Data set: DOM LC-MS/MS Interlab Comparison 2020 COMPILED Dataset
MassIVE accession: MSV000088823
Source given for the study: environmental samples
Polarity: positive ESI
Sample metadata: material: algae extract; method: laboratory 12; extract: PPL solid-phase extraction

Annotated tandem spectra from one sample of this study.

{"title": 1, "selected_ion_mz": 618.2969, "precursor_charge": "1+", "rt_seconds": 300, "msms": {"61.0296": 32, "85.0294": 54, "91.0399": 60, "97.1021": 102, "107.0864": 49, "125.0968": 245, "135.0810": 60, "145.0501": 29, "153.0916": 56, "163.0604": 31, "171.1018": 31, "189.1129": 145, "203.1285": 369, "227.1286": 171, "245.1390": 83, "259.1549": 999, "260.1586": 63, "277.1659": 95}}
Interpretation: C25H48NO16+; most likely C25H44O16 as [M+NH4]+. No structure assigned.
Peaks: 85.0294 C4H5O2+ | 91.0399 C3H7O3+ | 97.1021 C7H13+ | 107.0864 C8H11+ | 135.0810 C9H11O+ | 153.0916 C9H13O2+ | 189.1129 C9H17O4+ | 203.1285 C10H19O4+ | 227.1286 C12H19O4+ | 259.1549 C13H23O5+ | 277.1659 C13H25O6+

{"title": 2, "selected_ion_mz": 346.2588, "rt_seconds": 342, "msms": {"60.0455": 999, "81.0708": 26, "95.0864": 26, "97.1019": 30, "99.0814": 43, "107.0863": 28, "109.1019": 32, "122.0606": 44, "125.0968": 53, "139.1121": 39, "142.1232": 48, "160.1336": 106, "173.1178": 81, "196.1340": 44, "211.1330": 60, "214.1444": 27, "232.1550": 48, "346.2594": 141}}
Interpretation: No confident match or formula.

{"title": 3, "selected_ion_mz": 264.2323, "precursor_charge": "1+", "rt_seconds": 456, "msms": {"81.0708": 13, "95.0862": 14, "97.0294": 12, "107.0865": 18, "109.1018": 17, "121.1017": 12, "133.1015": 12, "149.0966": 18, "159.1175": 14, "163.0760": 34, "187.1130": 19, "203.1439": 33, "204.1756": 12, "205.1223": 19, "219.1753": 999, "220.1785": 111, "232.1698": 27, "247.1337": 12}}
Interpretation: Ion formula C17H30NO+; adduct and structure open. Likely class: Benzene and substituted derivatives.
Peaks: 219.1753 C15H23O+

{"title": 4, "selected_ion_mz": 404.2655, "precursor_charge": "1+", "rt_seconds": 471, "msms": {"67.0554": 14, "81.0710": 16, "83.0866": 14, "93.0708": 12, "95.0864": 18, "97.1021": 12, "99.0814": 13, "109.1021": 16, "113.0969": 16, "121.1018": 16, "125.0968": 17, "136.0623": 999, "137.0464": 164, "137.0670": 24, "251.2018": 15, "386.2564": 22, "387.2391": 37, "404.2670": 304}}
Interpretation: C21H34N5O3+; most likely C21H33N5O3 as [M+H]+. No structure assigned. Likely class: Imidazopyrimidines.
Peaks: 136.0623 C5H6N5+ | 137.0464 C5H5N4O+ | 404.2670 C21H34N5O3+ precursor
Structure candidates for C21H33N5O3 [M+H]+, most likely first: O=C(O)CCCCCCCCCCCCCCC(=O)Nc1ncnc2nc[nH]c12 (in silico): 20% | other: 80%

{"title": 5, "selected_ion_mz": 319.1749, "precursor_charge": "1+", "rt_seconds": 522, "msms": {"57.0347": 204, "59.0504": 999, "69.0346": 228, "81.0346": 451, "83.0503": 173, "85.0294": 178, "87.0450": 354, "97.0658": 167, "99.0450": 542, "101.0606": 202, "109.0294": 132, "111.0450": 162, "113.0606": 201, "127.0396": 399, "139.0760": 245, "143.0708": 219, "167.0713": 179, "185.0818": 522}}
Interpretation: C15H27O7+; most likely C15H26O7 as [M+H]+. No structure assigned.
Peaks: 57.0347 C3H5O+ | 59.0504 C3H7O+ | 69.0346 C4H5O+ | 81.0346 C5H5O+ | 83.0503 C5H7O+ | 85.0294 C4H5O2+ | 87.0450 C4H7O2+ | 97.0658 C6H9O+ | 99.0450 C5H7O2+ | 101.0606 C5H9O2+ | 109.0294 C6H5O2+ | 111.0450 C6H7O2+ | 113.0606 C6H9O2+ | 127.0396 C6H7O3+ | 139.0760 C8H11O2+ | 143.0708 C7H11O3+ | 167.0713 C9H11O3+ | 185.0818 C9H13O4+

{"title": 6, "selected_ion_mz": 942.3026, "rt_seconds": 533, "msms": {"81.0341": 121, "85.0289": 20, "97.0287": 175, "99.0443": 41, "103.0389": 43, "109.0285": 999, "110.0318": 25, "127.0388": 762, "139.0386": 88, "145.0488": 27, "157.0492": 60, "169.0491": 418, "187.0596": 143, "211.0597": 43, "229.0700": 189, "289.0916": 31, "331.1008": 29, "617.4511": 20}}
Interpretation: No annotation.

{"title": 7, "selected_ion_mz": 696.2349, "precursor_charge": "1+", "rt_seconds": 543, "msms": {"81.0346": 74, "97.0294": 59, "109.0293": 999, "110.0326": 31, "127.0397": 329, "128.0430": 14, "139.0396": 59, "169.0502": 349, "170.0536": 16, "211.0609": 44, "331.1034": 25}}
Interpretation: C28H42NO19+; most likely C28H38O19 as [M+NH4]+. No structure assigned.
Peaks: 81.0346 C5H5O+ | 97.0294 C5H5O2+ | 109.0293 C6H5O2+ | 127.0397 C6H7O3+ | 139.0396 C7H7O3+ | 169.0502 C8H9O4+ | 211.0609 C10H11O5+

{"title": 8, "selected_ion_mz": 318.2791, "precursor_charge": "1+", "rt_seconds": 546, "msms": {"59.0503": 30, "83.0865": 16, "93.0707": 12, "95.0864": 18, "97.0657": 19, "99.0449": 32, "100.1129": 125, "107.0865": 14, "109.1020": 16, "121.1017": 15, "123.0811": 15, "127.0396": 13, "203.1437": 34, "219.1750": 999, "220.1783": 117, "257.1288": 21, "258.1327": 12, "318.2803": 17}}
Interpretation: Ion formula C21H36NO+; adduct and structure open.
Peaks: 100.1129 C6H14N+ | 219.1750 C15H23O+ | 318.2803 C21H36NO+ precursor

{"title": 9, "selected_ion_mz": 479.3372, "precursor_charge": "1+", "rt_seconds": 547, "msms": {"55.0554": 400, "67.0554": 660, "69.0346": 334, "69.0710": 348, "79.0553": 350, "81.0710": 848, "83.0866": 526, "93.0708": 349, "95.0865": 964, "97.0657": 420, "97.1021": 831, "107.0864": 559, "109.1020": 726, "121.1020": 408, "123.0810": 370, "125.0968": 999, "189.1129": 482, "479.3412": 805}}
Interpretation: Ion formula C28H47O6+; adduct and structure open.
Peaks: 55.0554 C4H7+ | 67.0554 C5H7+ | 69.0346 C4H5O+ | 69.0710 C5H9+ | 79.0553 C6H7+ | 81.0710 C6H9+ | 83.0866 C6H11+ | 93.0708 C7H9+ | 95.0865 C7H11+ | 97.0657 C6H9O+ | 97.1021 C7H13+ | 107.0864 C8H11+ | 109.1020 C8H13+ | 189.1129 C9H17O4+ | 479.3412 C28H47O6+ precursor

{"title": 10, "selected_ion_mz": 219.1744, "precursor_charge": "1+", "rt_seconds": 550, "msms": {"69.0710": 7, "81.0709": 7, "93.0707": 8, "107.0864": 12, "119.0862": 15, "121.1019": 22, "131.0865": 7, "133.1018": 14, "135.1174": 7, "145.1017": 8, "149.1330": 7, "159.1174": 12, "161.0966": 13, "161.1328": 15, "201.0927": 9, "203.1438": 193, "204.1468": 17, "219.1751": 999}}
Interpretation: Ion formula C15H23O+; adduct and structure open.
Peaks: 93.0707 C7H9+ | 107.0864 C8H11+ | 119.0862 C9H11+ | 145.1017 C11H13+ | 159.1174 C12H15+ | 161.0966 C11H13O+ | 161.1328 C12H17+ | 203.1438 C14H19O+ | 219.1751 C15H23O+ precursor

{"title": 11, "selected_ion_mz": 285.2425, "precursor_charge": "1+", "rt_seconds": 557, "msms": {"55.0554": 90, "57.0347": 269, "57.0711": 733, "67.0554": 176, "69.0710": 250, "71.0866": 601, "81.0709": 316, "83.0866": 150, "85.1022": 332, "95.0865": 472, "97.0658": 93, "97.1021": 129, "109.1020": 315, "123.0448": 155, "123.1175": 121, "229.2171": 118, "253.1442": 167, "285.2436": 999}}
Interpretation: C17H34O4, seen as [M+H-H2O]+: MG 14:0. (monoacylglycerol).
Peaks: 55.0554 C4H7+ | 57.0347 C3H5O+ | 57.0711 C4H9+ | 67.0554 C5H7+ | 69.0710 C5H9+ | 71.0866 C5H11+ | 81.0709 C6H9+ | 83.0866 C6H11+ | 85.1022 C6H13+ | 95.0865 C7H11+ | 97.0658 C6H9O+ | 97.1021 C7H13+ | 109.1020 C8H13+ | 229.2171 C14H29O2+ | 285.2436 C17H33O3+ precursor

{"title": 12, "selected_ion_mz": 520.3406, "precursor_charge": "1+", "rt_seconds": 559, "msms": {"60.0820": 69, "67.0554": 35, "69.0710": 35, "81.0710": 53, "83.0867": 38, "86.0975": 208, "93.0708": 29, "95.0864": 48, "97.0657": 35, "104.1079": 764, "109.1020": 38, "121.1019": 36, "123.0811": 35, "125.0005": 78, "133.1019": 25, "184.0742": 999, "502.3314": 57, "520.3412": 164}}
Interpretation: Lipid: LPC 18:2 (C26H50NO7P, [M+H]+).
Peaks: 60.0820 C3H10N+ | 81.0710 C6H9+ | 86.0975 C5H12N+ | 95.0864 C7H11+ | 104.1079 C5H14NO+ | 125.0005 C2H6O4P+ | 184.0742 C5H15NO4P+ | 502.3314 C26H49NO6P+ | 520.3412 C26H51NO7P+ precursor

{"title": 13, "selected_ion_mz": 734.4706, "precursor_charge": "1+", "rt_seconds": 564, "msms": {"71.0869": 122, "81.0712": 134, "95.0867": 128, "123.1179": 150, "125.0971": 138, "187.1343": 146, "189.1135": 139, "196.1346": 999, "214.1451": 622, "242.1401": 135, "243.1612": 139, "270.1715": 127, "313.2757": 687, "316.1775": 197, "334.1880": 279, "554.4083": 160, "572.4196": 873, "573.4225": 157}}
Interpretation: C37H68NO13+; most likely C37H67NO13 as [M+H]+. No structure assigned.
Peaks: 71.0869 C5H11+ | 81.0712 C6H9+ | 95.0867 C7H11+ | 187.1343 C10H19O3+ | 189.1135 C9H17O4+ | 196.1346 C11H18NO2+ | 214.1451 C11H20NO3+ | 242.1401 C12H20NO4+ | 243.1612 C13H23O4+ | 270.1715 C14H24NO4+ | 313.2757 C19H37O3+ | 316.1775 C15H26NO6+ | 334.1880 C15H28NO7+ | 554.4083 C31H56NO7+ | 572.4196 C31H58NO8+

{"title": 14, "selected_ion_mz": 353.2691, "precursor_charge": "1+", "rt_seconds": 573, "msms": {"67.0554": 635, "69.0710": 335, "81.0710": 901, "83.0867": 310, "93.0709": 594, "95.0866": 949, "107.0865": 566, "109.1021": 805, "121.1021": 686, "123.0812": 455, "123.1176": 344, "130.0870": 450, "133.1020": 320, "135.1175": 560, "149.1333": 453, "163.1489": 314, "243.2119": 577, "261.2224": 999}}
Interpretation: [M+H]+ of MG 18:3, C21H36O4; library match, given at the level the spectrum supports. The chain is known only by its carbons and double bonds. Compound class: monoacylglycerol.
Peaks: 67.0554 C5H7+ | 69.0710 C5H9+ | 81.0710 C6H9+ | 83.0867 C6H11+ | 93.0709 C7H9+ | 95.0866 C7H11+ | 107.0865 C8H11+ | 109.1021 C8H13+ | 149.1333 C11H17+ | 163.1489 C12H19+ | 243.2119 C18H27+ | 261.2224 C18H29O+

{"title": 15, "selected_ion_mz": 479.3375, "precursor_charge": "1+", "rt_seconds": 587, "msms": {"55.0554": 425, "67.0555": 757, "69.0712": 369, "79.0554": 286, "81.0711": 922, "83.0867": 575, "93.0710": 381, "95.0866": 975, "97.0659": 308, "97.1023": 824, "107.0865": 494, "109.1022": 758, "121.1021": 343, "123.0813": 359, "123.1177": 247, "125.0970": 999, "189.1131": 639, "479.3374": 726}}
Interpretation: Ion formula C28H47O6+; adduct and structure open.
Peaks: 55.0554 C4H7+ | 67.0555 C5H7+ | 69.0712 C5H9+ | 79.0554 C6H7+ | 81.0711 C6H9+ | 83.0867 C6H11+ | 93.0710 C7H9+ | 95.0866 C7H11+ | 97.0659 C6H9O+ | 97.1023 C7H13+ | 107.0865 C8H11+ | 109.1022 C8H13+ | 189.1131 C9H17O4+ | 479.3374 C28H47O6+ precursor

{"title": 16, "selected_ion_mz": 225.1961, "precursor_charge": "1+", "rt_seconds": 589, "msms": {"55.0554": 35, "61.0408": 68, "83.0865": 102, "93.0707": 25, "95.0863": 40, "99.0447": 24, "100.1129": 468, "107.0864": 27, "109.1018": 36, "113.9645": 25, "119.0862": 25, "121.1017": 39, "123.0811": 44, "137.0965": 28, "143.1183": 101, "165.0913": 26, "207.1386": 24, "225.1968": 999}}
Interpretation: [M+H]+ of C13H24N2O: Dicyclohexylurea, O=C(NC1CCCCC1)NC1CCCCC1.
Peaks: 55.0554 C4H7+ | 83.0865 C6H11+ | 93.0707 C7H9+ | 95.0863 C7H11+ | 100.1129 C6H14N+ | 107.0864 C8H11+ | 109.1018 C8H13+ | 119.0862 C9H11+ | 143.1183 C7H15N2O+ | 225.1968 C13H25N2O+ precursor
Structure candidates for C13H24N2O [M+H]+, most likely first: Dicyclohexylurea, O=C(NC1CCCCC1)NC1CCCCC1: 100% | other: 0%

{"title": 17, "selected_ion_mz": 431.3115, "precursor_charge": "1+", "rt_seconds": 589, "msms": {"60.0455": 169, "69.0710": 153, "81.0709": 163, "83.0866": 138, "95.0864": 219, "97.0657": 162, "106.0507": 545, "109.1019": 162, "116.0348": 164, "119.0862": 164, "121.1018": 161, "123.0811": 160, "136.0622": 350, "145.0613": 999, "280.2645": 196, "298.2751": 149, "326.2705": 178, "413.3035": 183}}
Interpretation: C22H43N2O6+; most likely C22H42N2O6 as [M+H]+. No structure assigned. Likely class: Carboxylic acids and derivatives.
Peaks: 60.0455 C2H6NO+ | 69.0710 C5H9+ | 81.0709 C6H9+ | 83.0866 C6H11+ | 95.0864 C7H11+ | 97.0657 C6H9O+ | 106.0507 C3H8NO3+ | 109.1019 C8H13+ | 116.0348 C4H6NO3+ | 119.0862 C9H11+ | 136.0622 C4H10NO4+ | 145.0613 C5H9N2O3+ | 280.2645 C18H34NO+ | 298.2751 C18H36NO2+ | 326.2705 C19H36NO3+ | 413.3035 C22H41N2O5+

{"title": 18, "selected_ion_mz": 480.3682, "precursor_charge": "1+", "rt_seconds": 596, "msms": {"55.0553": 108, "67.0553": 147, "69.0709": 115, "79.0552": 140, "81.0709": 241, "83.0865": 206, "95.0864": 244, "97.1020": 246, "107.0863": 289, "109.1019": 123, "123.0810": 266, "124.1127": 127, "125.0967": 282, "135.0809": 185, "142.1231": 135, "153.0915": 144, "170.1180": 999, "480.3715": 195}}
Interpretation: Ion formula C28H50NO5+; adduct and structure open.
Peaks: 55.0553 C4H7+ | 67.0553 C5H7+ | 69.0709 C5H9+ | 79.0552 C6H7+ | 81.0709 C6H9+ | 83.0865 C6H11+ | 95.0864 C7H11+ | 97.1020 C7H13+ | 107.0863 C8H11+ | 109.1019 C8H13+ | 124.1127 C8H14N+ | 135.0809 C9H11O+ | 142.1231 C8H16NO+ | 153.0915 C9H13O2+ | 170.1180 C9H16NO2+ | 480.3715 C28H50NO5+ precursor

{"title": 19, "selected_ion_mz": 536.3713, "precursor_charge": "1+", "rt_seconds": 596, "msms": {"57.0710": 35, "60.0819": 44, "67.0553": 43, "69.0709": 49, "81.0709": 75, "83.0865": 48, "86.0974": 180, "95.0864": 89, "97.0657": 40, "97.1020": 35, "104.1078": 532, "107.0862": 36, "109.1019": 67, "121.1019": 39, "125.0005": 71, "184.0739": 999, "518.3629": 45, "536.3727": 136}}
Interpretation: [M+H]+ of LPC 19:1, C27H54NO7P (rule-based lipid annotation).
Peaks: 60.0819 C3H10N+ | 67.0553 C5H7+ | 69.0709 C5H9+ | 81.0709 C6H9+ | 83.0865 C6H11+ | 86.0974 C5H12N+ | 95.0864 C7H11+ | 104.1078 C5H14NO+ | 109.1019 C8H13+ | 125.0005 C2H6O4P+ | 184.0739 C5H15NO4P+ | 518.3629 C27H53NO6P+ | 536.3727 C27H55NO7P+ precursor

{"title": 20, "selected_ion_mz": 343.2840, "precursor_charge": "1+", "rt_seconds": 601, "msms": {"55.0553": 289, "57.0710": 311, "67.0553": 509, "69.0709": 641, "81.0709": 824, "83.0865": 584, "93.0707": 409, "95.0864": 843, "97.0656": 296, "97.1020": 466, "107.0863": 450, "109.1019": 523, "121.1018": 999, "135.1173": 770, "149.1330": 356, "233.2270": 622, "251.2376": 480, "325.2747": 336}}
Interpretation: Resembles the [M+H]+ spectrum of MG 18:1 (m/z 357.2999); the precursor differs by -CH2. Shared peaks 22, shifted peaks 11. That gives C20H38O4 ([M+H]+). Probably one CH2 fewer (demethylated form or lower homolog); the site is not known.
Peaks: 55.0553 C4H7+ | 57.0710 C4H9+ | 67.0553 C5H7+ | 69.0709 C5H9+ | 81.0709 C6H9+ | 83.0865 C6H11+ | 93.0707 C7H9+ | 95.0864 C7H11+ | 97.0656 C6H9O+ | 97.1020 C7H13+ | 107.0863 C8H11+ | 109.1019 C8H13+ | 149.1330 C11H17+ | 233.2270 C17H29+

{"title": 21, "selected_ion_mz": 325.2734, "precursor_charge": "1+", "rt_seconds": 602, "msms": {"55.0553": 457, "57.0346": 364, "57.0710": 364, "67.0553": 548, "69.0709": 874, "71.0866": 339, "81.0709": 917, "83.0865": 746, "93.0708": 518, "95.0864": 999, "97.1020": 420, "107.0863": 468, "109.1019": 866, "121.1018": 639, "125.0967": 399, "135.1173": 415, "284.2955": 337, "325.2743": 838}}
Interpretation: Ion formula C20H37O3+; adduct and structure open. Likely class: Glycerolipids. Co-elutes with 20, which gives this ion as a fragment: possibly formed in the source.
Peaks: 55.0553 C4H7+ | 57.0346 C3H5O+ | 57.0710 C4H9+ | 67.0553 C5H7+ | 69.0709 C5H9+ | 71.0866 C5H11+ | 81.0709 C6H9+ | 83.0865 C6H11+ | 93.0708 C7H9+ | 95.0864 C7H11+ | 97.1020 C7H13+ | 107.0863 C8H11+ | 109.1019 C8H13+ | 325.2743 C20H37O3+ precursor

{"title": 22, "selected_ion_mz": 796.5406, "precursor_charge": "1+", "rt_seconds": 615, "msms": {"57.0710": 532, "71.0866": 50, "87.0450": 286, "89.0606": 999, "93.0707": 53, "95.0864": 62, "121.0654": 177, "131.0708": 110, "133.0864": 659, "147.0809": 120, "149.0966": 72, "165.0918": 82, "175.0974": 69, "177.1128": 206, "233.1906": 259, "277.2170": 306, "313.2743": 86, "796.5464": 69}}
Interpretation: C40H78NO14+; most likely C40H74O14 as [M+NH4]+. No structure assigned. Likely class: Benzene and substituted derivatives.
Peaks: 57.0710 C4H9+ | 71.0866 C5H11+ | 87.0450 C4H7O2+ | 89.0606 C4H9O2+ | 93.0707 C7H9+ | 95.0864 C7H11+ | 121.0654 C8H9O+ | 131.0708 C6H11O3+ | 147.0809 C10H11O+ | 149.0966 C10H13O+ | 165.0918 C10H13O2+ | 175.0974 C8H15O4+ | 177.1128 C8H17O4+ | 796.5464 C40H78NO14+ precursor
Structure candidates for C40H74O14 [M+NH4]+, most likely first: Triton X-100.13, CC(C)(C)CC(C)(C)c1ccc(OCCOCCOCCOCCOCCOCCOCCOCCOCCOCCOCCOCCOCCO)cc1: 48% | CCCCCCCCc1ccc(OCCOCCOCCOCCOCCOCCOCCOCCOCCOCCOCCOCCOCCO)cc1: 15% | other: 37%

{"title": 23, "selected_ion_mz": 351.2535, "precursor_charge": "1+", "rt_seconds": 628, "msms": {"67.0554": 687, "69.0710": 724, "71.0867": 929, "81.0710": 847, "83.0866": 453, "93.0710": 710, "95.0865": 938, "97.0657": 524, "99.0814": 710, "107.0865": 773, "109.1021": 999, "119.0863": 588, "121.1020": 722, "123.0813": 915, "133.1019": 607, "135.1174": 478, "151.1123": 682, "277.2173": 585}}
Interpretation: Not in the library, but it fragments like FA 18:3;O offset by +56.0262 = +C3H4O. (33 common, 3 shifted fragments) Ion C21H35O4+, neutral C21H34O4. The link is tentative.
Peaks: 67.0554 C5H7+ | 69.0710 C5H9+ | 71.0867 C5H11+ | 81.0710 C6H9+ | 83.0866 C6H11+ | 93.0710 C7H9+ | 95.0865 C7H11+ | 97.0657 C6H9O+ | 99.0814 C6H11O+ | 107.0865 C8H11+ | 109.1021 C8H13+ | 119.0863 C9H11+ | 151.1123 C10H15O+ | 277.2173 C18H29O2+

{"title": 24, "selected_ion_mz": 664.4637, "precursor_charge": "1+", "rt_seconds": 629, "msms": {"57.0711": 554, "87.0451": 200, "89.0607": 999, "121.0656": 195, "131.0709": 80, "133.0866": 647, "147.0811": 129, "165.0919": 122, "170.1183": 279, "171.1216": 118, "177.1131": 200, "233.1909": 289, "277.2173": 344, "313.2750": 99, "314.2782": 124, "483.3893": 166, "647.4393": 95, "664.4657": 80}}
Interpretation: Ion formula C34H66NO11+; adduct and structure open.
Peaks: 57.0711 C4H9+ | 87.0451 C4H7O2+ | 89.0607 C4H9O2+ | 121.0656 C8H9O+ | 131.0709 C6H11O3+ | 147.0811 C10H11O+ | 165.0919 C10H13O2+ | 170.1183 C9H16NO2+ | 177.1131 C8H17O4+ | 233.1909 C16H25O+ | 277.2173 C18H29O2+ | 313.2750 C19H37O3+ | 647.4393 C34H63O11+ | 664.4657 C34H66NO11+ precursor

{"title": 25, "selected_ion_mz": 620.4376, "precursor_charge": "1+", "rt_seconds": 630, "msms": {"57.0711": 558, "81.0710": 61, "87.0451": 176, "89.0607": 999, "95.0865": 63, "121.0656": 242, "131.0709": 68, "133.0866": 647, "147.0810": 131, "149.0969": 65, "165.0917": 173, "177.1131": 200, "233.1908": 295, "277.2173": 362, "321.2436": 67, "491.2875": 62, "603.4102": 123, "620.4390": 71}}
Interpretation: C32H62NO10+; most likely C32H58O10 as [M+NH4]+. No structure assigned.
Peaks: 57.0711 C4H9+ | 81.0710 C6H9+ | 87.0451 C4H7O2+ | 89.0607 C4H9O2+ | 95.0865 C7H11+ | 121.0656 C8H9O+ | 131.0709 C6H11O3+ | 147.0810 C10H11O+ | 149.0969 C10H13O+ | 165.0917 C10H13O2+ | 177.1131 C8H17O4+ | 233.1908 C16H25O+ | 277.2173 C18H29O2+ | 321.2436 C20H33O3+ | 491.2875 C24H43O10+ | 620.4390 C32H62NO10+ precursor
Structure candidates for C32H58O10 [M+NH4]+, most likely first: Igepal CA, CC(C)(C)CC(C)(C)c1ccc(OCCOCCOCCOCCOCCOCCOCCOCCOCCO)cc1: 48% | CCCCCCCCc1ccc(OCCOCCOCCOCCOCCOCCOCCOCCOCCO)cc1: 10% | other: 42%

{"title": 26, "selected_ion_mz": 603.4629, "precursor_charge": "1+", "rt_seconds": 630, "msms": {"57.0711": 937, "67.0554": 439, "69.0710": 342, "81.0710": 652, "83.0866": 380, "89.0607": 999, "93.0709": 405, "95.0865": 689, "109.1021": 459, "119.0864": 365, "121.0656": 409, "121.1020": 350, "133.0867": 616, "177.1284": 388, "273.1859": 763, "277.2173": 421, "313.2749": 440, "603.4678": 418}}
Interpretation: Ion formula C37H63O6+; adduct and structure open.
Peaks: 57.0711 C4H9+ | 67.0554 C5H7+ | 69.0710 C5H9+ | 81.0710 C6H9+ | 83.0866 C6H11+ | 93.0709 C7H9+ | 95.0865 C7H11+ | 109.1021 C8H13+ | 119.0864 C9H11+ | 121.0656 C8H9O+ | 177.1284 C12H17O+ | 273.1859 C18H25O2+ | 277.2173 C18H29O2+ | 313.2749 C19H37O3+ | 603.4678 C37H63O6+ precursor

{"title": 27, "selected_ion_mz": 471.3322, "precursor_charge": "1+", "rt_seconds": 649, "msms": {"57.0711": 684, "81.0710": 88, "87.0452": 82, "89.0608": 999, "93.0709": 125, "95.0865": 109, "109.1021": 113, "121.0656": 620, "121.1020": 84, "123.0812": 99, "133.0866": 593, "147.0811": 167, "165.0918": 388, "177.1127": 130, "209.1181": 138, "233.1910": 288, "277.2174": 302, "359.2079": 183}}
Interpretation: C26H47O7+; most likely C26H46O7 as [M+H]+. No structure assigned.
Peaks: 57.0711 C4H9+ | 81.0710 C6H9+ | 87.0452 C4H7O2+ | 93.0709 C7H9+ | 95.0865 C7H11+ | 109.1021 C8H13+ | 121.0656 C8H9O+ | 147.0811 C10H11O+ | 165.0918 C10H13O2+ | 209.1181 C12H17O3+ | 233.1910 C16H25O+ | 277.2174 C18H29O2+ | 359.2079 C18H31O7+
Structure candidates for C26H46O7 [M+H]+, most likely first: CC(C)(C)CC(C)(C)c1ccc(OCCOCCOCCOCCOCCOCCO)cc1: 47% | CCCCCCCCc1ccc(OCCOCCOCCOCCOCCOCCO)cc1: 4% | other: 49%

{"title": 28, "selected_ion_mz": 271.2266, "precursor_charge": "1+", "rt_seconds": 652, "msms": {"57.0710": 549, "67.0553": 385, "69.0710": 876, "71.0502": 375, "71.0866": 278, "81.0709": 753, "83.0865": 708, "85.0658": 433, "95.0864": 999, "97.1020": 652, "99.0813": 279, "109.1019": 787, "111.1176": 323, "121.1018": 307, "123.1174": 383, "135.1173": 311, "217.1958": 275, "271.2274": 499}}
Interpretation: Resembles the [M+H-H2O]+ spectrum of FA 16:1 (m/z 237.2213); the precursor differs by +H2O2. 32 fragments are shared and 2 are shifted. That gives C16H31O3+. Most simply two hydroxyls across a double bond, position undetermined. Treat the relationship as a lead only.
Peaks: 57.0710 C4H9+ | 67.0553 C5H7+ | 69.0710 C5H9+ | 71.0502 C4H7O+ | 71.0866 C5H11+ | 81.0709 C6H9+ | 83.0865 C6H11+ | 85.0658 C5H9O+ | 95.0864 C7H11+ | 97.1020 C7H13+ | 99.0813 C6H11O+ | 109.1019 C8H13+ | 111.1176 C8H15+ | 271.2274 C16H31O3+ precursor

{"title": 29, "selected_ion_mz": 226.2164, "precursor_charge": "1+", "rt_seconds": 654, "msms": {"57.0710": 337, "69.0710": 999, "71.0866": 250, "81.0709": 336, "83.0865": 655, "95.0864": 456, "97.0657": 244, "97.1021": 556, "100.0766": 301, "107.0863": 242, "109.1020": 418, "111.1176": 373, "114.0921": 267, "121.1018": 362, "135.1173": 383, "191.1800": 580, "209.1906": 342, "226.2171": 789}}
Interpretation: Ion formula C14H28NO+; adduct and structure open. Likely class: Fatty Acyls.
Peaks: 57.0710 C4H9+ | 69.0710 C5H9+ | 71.0866 C5H11+ | 81.0709 C6H9+ | 83.0865 C6H11+ | 95.0864 C7H11+ | 97.0657 C6H9O+ | 97.1021 C7H13+ | 100.0766 C5H10NO+ | 107.0863 C8H11+ | 109.1020 C8H13+ | 111.1176 C8H15+ | 114.0921 C6H12NO+ | 191.1800 C14H23+ | 209.1906 C14H25O+ | 226.2171 C14H28NO+ precursor
